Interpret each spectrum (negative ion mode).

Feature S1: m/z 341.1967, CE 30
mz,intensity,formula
59.0139,100,C2H3O2-
87.0088,70,C3H3O3-
ID: Ion formula C18H29O6-; adduct and structure open. Confidence 0.99. Retention time: 1.2 min.

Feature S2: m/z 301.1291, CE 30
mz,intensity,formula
59.0139,100,C2H3O2-
87.0086,51,C3H3O3-
87.0452,29,C4H7O2-
99.0459,30,C5H7O2-
99.9247,23,
137.0598,28,C8H9O2-
164.0958,22,
188.0334,25,C7H8O6-•
259.8153,21,
301.1284,34,precursor
ID: Ion formula C14H21O7-; adduct and structure open. Confidence 0.99. Retention time: 1.2 min.

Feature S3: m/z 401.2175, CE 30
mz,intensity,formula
59.0138,100,C2H3O2-
67.0410,14,
87.0087,15,C3H3O3-
236.9715,20,
ID: Ion formula C20H33O8-; adduct and structure open. Confidence 1.00. Retention time: 1.2 min.

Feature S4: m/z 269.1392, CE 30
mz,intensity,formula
59.0138,95,C2H3O2-
72.9931,86,C2HO3-
87.0088,70,C3H3O3-
143.0719,100,C7H11O3-
225.1496,96,C13H21O3- (loss of CO2)
269.1423,83,precursor
ID: Ion formula C14H21O5-; adduct and structure open. Confidence 0.96. Retention time: 1.2 min.

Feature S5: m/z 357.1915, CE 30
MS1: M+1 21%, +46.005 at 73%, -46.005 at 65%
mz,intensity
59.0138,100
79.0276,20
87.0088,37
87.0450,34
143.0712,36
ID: No annotation. Retention time: 1.2 min.

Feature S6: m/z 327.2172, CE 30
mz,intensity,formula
59.0139,100,C2H3O2-
127.0407,34,C6H7O3-
265.7331,28,
309.2422,37,
ID: Ion formula C18H31O5-; adduct and structure open. Confidence 0.94. Retention time: 1.2 min.

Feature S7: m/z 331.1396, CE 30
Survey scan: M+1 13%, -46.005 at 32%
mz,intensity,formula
55.0634,8,
59.0138,100,C2H3O2-
87.0086,12,C3H3O3-
101.0872,7,
113.0610,7,C6H9O2-
137.1174,7,
143.0714,11,C7H11O3-
255.0667,7,
271.1207,14,
ID: Ion formula C15H23O8-; adduct and structure open. Confidence 0.99. Retention time: 1.2 min.

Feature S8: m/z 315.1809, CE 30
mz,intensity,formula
59.0137,100,C2H3O2-
74.9546,14,
87.0090,23,C3H3O3-
136.0367,13,
315.1829,23,precursor
ID: Ion formula C16H27O6-; adduct and structure open. Confidence 0.99. Retention time: 1.2 min.

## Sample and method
Organism: Caenorhabditis elegans
MS platform: Thermo Orbitrap ID-X Tribrid
This injection: time: day 1 adult; genotype: wild type; medium: NGM plates with OP50, 51 mM NaCl; material: whole worms (day 1 adults); method: negative mode lipidomics, C18; sample source: C.Elegans tissue
Project: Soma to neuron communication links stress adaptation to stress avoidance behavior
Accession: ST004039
